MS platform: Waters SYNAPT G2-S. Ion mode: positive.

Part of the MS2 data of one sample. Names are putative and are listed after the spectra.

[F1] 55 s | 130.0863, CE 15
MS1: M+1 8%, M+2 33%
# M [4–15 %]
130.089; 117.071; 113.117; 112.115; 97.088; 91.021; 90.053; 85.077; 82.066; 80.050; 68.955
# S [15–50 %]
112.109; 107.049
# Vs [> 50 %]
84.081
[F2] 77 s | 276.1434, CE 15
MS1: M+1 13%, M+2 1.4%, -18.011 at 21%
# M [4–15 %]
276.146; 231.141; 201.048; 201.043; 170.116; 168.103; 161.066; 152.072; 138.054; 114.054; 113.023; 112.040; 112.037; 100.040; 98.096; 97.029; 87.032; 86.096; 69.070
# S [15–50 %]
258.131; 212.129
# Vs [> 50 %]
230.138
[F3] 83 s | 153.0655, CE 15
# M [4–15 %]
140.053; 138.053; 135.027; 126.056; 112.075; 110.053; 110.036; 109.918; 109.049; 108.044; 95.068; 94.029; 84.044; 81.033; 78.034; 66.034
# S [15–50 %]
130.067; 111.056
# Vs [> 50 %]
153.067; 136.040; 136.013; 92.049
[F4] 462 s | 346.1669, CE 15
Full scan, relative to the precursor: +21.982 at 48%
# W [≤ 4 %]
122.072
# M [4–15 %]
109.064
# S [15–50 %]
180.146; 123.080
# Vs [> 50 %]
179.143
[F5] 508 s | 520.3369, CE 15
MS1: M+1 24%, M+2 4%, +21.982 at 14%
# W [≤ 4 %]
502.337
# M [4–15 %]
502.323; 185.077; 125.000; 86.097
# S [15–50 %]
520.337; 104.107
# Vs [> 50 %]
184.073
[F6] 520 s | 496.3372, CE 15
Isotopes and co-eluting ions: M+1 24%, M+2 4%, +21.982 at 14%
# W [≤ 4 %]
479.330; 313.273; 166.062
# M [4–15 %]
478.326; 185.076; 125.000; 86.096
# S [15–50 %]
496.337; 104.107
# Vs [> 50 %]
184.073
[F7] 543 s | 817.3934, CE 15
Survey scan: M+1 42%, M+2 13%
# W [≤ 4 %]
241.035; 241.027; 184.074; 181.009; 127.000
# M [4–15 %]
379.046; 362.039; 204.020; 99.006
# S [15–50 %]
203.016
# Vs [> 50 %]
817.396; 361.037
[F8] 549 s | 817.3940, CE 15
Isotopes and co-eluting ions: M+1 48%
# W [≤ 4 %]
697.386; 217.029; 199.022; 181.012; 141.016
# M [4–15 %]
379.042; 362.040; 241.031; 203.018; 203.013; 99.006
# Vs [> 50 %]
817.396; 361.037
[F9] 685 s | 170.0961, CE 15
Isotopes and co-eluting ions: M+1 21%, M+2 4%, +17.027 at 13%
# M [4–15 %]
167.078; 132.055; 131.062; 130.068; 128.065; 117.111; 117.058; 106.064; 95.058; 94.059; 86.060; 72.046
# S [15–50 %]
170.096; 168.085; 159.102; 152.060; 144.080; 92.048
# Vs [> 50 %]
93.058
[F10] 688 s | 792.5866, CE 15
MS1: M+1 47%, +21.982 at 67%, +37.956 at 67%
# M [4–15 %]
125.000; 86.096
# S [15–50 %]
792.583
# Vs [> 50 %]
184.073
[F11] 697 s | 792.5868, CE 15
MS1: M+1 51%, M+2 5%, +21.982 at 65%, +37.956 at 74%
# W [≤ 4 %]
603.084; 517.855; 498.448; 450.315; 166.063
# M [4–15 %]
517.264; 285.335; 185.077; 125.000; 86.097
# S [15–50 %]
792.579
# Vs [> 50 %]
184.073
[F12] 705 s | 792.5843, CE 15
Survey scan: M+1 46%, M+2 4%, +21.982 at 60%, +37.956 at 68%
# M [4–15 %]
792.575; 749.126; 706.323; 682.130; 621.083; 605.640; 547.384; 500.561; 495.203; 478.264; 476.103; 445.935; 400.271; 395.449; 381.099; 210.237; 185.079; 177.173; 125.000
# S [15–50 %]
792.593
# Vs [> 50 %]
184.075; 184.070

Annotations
F1 (130.0863): Likely formula C6H11NO2 ([M+H]+, ion C6H12NO2+).
Structure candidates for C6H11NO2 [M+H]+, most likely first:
Pipecolic acid, O=C(O)C1CCCCN1: 16%
cycloleucine, NC1(C(=O)O)CCCC1: 4%
something else: 80%
Peaks:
84.081 C5H10N+
80.050 C5H6N+
F2 (276.1434): Composition C12H22NO6+; not identified further.
Peaks:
276.146 precursor
230.138 C11H20NO4+
212.129 C11H18NO3+
170.116 C9H16NO2+
138.054 C7H8NO2+
114.054 C5H8NO2+
113.023 C5H5O3+
112.040 C5H6NO2+
100.040 C4H6NO2+
98.096 C6H12N+
97.029 C5H5O2+
86.096 C5H12N+
69.070 C5H9+
F3 (153.0655): Composition C7H9N2O2+; not identified further.
Structure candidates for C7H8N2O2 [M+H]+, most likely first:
N1-Methyl-4-pyridone-3-carboxamide, Cn1ccc(=O)c(C(N)=O)c1: 10%
something else: 90%
Peaks:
153.067 precursor
136.040 C7H6NO2+
126.056 C6H8NO2+
111.056 C5H7N2O+
110.036 C6H6O2+•
108.044 C6H6NO+
94.029 C5H4NO+
92.049 C6H6N+
84.044 C4H6NO+
81.033 C5H5O+
78.034 C5H4N+
66.034 C4H4N+
F4 (346.1669): Composition C16H28NO5S+; not identified further.
Peaks:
179.143 C12H19O+
123.080 C8H11O+
109.064 C7H9O+
F5 (520.3369): [M+H]+ of LPC 18:2, C26H50NO7P (rule-based lipid annotation). Double-bond position and branching are not determined.
Peaks:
520.337 precursor
184.073 C5H15NO4P+
125.000 C2H6O4P+
104.107 C5H14NO+
86.097 C5H12N+
F6 (496.3372): Lipid: LPC 16:0 (C24H50NO7P, [M+H]+).
Peaks:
496.337 precursor
478.326 C24H49NO6P+
184.073 C5H15NO4P+
125.000 C2H6O4P+
104.107 C5H14NO+
86.096 C5H12N+
F7 (817.3934): Likely formula C41H62O15 ([M+Na]+, ion C41H62NaO15+).
Structure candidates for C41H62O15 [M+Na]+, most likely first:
Betavulgaroside IV, CC1(C)CCC2(C(=O)O)CCC3(C)C(=CCC4C5(C)CCC(OC6OC(C(=O)O)C(O)C(OC(OCC(=O)O)C(O)C(=O)O)C6O)C(C)(C)C5CCC43C)C2C1: 61%
something else: 39%
Peaks:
817.396 precursor
241.035 C10H9O7+
203.016 C5H8NaO7+
99.006 C2H4NaO3+
F8 (817.3940): Likely formula C41H62O15 ([M+Na]+, ion C41H62NaO15+).
Structure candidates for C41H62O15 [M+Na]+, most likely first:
Betavulgaroside IV, CC1(C)CCC2(C(=O)O)CCC3(C)C(=CCC4C5(C)CCC(OC6OC(C(=O)O)C(O)C(OC(OCC(=O)O)C(O)C(=O)O)C6O)C(C)(C)C5CCC43C)C2C1: 60%
something else: 40%
Peaks:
817.396 precursor
361.037 C11H14NaO12+
241.031 C8H10NaO7+
203.018 C7H7O7+
181.012 C6H6NaO5+
99.006 C2H4NaO3+
F9 (170.0961): Composition C12H12N+; not identified further.
Peaks:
170.096 precursor
144.080 C10H10N+
117.058 C8H7N+•
93.058 C6H7N+•
92.048 C6H6N+
F10 (792.5866): [M+H]+ of PC O-38:6, C46H82NO7P (rule-based lipid annotation).
Peaks:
792.583 precursor
184.073 C5H15NO4P+
125.000 C2H6O4P+
86.096 C5H12N+
F11 (792.5868): Level 3: PC O-38:6 | C46H82NO7P | [M+H]+.
Peaks:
184.073 C5H15NO4P+
125.000 C2H6O4P+
86.097 C5H12N+
F12 (792.5843): [M+H]+ of PC O-38:6, C46H82NO7P (rule-based lipid annotation).
Peaks:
792.593 precursor
184.075 C12H10NO+
125.000 C2H6O4P+
